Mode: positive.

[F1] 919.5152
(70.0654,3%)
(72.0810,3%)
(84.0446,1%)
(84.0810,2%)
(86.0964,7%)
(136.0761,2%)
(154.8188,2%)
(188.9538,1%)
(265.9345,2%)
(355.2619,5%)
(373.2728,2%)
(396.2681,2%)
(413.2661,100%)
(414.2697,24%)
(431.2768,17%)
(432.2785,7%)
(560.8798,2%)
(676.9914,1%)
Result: Not annotated. Retention time: 246 s.

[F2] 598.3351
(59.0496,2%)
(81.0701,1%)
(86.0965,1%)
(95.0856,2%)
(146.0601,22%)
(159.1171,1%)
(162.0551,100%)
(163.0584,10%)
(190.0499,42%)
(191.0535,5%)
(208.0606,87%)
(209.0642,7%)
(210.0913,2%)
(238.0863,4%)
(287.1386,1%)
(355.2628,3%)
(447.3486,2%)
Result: Unknown. Retention time: 264 s.

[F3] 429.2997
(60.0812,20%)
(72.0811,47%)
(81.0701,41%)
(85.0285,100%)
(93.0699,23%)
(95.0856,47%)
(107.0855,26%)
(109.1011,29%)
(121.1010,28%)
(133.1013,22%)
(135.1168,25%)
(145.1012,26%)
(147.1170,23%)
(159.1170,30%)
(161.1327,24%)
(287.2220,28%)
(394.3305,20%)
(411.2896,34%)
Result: Composition C27H41O4+; not identified further. Confidence 1.00. Retention time: 253 s.
Fragment ions: 411.2896: C27H39O3+ (loss of H2O); 287.2220: C16H31O4+ (loss of C11H10); 161.1327: C12H17+; 159.1170: C12H15+; 147.1170: C11H15+; 145.1012: C11H13+; 135.1168: C10H15+; 133.1013: C10H13+; 121.1010: C9H13+; 109.1011: C8H13+; 107.0855: C8H11+; 95.0856: C7H11+; 93.0699: C7H9+; 85.0285: C4H5O2+; 81.0701: C6H9+

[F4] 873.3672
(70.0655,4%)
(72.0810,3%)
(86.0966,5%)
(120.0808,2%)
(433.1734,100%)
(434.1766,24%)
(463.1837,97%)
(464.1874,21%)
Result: No annotation. Retention time: 190 s.

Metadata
Species: Mus musculus
Acquired on: Q Exactive
Material: feces
Method: C18 UHPLC, Q Exactive, positive mode
Strain: C57BL/6N
Title: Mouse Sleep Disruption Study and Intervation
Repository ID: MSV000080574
